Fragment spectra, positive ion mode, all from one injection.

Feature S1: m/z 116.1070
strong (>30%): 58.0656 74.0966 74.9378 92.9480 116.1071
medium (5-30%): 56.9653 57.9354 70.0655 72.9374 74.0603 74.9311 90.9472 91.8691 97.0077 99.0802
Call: Composition C6H14NO+; not identified further. tR 286 s.

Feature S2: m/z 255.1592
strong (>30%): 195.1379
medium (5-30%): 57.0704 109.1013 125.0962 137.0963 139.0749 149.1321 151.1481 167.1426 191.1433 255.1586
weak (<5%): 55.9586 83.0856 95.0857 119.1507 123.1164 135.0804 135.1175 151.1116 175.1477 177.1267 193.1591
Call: Likely formula C14H22O4 ([M+H]+, ion C14H23O4+). tR 287 s.

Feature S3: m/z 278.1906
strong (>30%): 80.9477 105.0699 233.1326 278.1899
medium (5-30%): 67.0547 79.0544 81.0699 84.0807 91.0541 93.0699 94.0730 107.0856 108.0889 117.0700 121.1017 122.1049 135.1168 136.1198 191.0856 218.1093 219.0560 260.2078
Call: Fragments: 233.1326 C18H17+, 105.0699 C8H9+. Composition C20H24N+; not identified further. tR 288 s.

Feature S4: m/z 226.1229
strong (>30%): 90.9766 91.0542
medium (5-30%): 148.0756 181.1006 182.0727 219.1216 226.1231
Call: Likely formula C15H15NO ([M+H]+, ion C15H16NO+). tR 306 s.
Candidates for C15H15NO [M+H]+, with the chance of each: 0.35 N,N-dibenzylformamide, O=CN(Cc1ccccc1)Cc1ccccc1; 0.12 N-Benzyl-2-phenylacetamide, O=C(Cc1ccccc1)NCc1ccccc1; 0.53 something else

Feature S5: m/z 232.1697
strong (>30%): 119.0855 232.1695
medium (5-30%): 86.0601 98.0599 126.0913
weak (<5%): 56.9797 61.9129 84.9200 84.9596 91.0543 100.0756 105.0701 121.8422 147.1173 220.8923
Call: Fragments: 126.0913 C7H12NO+, 119.0855 C9H11+, 98.0599 C5H8NO+, 86.0601 C4H8NO+. Composition C15H22NO+; not identified further. Likely class: Benzene and substituted derivatives. tR 309 s.

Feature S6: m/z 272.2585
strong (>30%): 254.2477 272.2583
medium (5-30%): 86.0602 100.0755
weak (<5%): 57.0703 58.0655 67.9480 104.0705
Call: Fragments: 254.2477 C16H32NO+, 100.0755 C5H10NO+, 86.0602 C4H8NO+. Likely formula C16H33NO2 ([M+H]+, ion C16H34NO2+). tR 311 s.
Candidates for C16H33NO2 [M+H]+, with the chance of each: 0.11 CCCCCCCCCCCCN1CCOC(O)C1 (in silico); 0.89 something else

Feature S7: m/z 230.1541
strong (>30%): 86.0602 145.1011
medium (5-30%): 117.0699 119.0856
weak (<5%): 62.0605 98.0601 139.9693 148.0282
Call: Composition C15H20NO+; not identified further. tR 313 s.

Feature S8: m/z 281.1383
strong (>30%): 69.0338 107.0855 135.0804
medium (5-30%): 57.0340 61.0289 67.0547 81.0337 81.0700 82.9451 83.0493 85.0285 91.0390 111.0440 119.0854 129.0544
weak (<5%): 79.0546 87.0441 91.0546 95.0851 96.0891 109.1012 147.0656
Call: Composition C15H21O5+; not identified further. tR 332 s.
Candidates for C15H22O6 [M+H-H2O]+, with the chance of each: 0.27 Cc1ccc(C2OC(CO)C(O)C(C(O)CO)O2)cc1C; 0.09 Cc1ccc(C2OCC(O)C(C(O)C(O)CO)O2)cc1C; 0.07 Cc1ccc(C2OCC(O)C(C(O)C(O)CO)O2)c(C)c1; 0.57 something else

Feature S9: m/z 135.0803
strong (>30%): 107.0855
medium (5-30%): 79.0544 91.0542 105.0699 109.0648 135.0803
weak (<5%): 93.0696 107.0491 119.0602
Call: Composition C9H11O+; not identified further. Likely class: Benzene and substituted derivatives. tR 332 s.

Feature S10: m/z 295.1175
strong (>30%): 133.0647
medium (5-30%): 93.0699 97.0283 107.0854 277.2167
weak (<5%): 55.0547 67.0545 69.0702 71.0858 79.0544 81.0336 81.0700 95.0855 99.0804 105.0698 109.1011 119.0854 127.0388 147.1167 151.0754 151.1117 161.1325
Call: Composition C15H19O6+; not identified further. tR 333 s.

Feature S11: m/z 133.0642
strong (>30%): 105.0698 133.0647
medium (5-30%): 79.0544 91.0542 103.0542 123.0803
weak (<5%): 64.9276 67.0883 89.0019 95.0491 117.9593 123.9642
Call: Composition C9H9O+; not identified further. Likely class: Benzene and substituted derivatives. tR 333 s.

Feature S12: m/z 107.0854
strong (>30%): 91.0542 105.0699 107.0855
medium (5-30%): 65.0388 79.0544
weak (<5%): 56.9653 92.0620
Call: Composition C8H11+; not identified further. tR 333 s.

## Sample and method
Acquired on: Q Exactive
Run type: blank
Method: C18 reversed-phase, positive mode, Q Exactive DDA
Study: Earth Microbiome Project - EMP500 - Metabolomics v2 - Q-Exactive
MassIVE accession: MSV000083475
